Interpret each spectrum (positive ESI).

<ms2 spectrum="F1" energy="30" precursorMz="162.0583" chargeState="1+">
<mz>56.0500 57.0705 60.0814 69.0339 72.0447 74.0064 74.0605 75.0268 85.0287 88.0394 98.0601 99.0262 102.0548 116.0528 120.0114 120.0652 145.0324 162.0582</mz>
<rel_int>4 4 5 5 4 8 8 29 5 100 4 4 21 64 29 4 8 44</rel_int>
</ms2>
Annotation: No confident match or formula. Elutes at 1.1 min.

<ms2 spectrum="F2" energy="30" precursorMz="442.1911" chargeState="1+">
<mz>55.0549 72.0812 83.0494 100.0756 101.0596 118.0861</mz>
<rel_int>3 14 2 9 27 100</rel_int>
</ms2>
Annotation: Tentative composition C17H32NO12+. Another ion of the same compound would help confirm this. Elutes at 1.2 min.
Annotated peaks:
- 118.0861 C5H12NO2+
- 101.0596 C5H9O2+
- 100.0756 C5H10NO+
- 72.0812 C4H10N+

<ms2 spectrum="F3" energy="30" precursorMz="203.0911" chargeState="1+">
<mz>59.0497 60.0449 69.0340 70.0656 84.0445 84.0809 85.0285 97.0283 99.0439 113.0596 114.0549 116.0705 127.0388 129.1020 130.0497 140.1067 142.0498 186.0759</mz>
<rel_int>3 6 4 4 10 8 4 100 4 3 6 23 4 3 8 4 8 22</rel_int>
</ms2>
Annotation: Ion formula C9H15O5+; adduct and structure open. Another ion of the same compound would help confirm this. Elutes at 1.3 min.
Annotated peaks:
- 127.0388 C6H7O3+ (C3H8O2 lost)
- 99.0439 C5H7O2+
- 97.0283 C5H5O2+
- 69.0340 C4H5O+

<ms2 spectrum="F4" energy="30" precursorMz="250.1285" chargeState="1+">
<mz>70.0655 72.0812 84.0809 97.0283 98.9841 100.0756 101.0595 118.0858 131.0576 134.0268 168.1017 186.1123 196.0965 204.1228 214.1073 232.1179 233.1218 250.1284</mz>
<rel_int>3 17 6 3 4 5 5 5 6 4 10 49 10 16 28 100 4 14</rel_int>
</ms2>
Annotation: Likely formula C10H19NO6 ([M+H]+, ion C10H20NO6+). Elutes at 1.3 min.
Annotated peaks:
- 250.1284 precursor
- 232.1179 C10H18NO5+ (H2O lost)
- 214.1073 C10H16NO4+ (2 H2O lost)
- 204.1228 C9H18NO4+ (CH2O2 lost)
- 196.0965 C10H14NO3+ (3 H2O lost)
- 186.1123 C9H16NO3+ (CH2O2 + H2O lost)
- 168.1017 C9H14NO2+ (CH6O4 lost)
- 118.0858 C5H12NO2+
- 101.0595 C5H9O2+
- 100.0756 C5H10NO+
- 84.0809 C5H10N+
- 72.0812 C4H10N+
Candidates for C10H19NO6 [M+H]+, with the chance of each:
- CC(C)C(NCC1(O)OCC(O)C1O)C(=O)O (in silico), p=12%
- CC(C)C(NCC(=O)C(O)C(O)CO)C(=O)O, p=8%
- none of these, p=80%

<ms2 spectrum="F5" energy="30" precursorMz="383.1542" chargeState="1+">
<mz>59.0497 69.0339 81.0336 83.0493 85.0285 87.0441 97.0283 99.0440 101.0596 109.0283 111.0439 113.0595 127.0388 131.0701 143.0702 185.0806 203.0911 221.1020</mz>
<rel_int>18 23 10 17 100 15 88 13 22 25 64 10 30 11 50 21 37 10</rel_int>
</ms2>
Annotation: Likely formula C15H26O11 ([M+H]+, ion C15H27O11+). Elutes at 1.3 min.
Annotated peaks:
- 221.1020 C9H17O6+
- 203.0911 C9H15O5+
- 185.0806 C9H13O4+
- 143.0702 C7H11O3+
- 131.0701 C6H11O3+
- 127.0388 C6H7O3+
- 113.0595 C6H9O2+
- 111.0439 C6H7O2+
- 109.0283 C6H5O2+
- 101.0596 C5H9O2+
- 99.0440 C5H7O2+
- 97.0283 C5H5O2+
- 87.0441 C4H7O2+
- 85.0285 C4H5O2+
- 83.0493 C5H7O+
- 81.0336 C5H5O+
- 69.0339 C4H5O+
- 59.0497 C3H7O+

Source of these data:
MS platform: Thermo Scientific Q Exactive Plus
MassIVE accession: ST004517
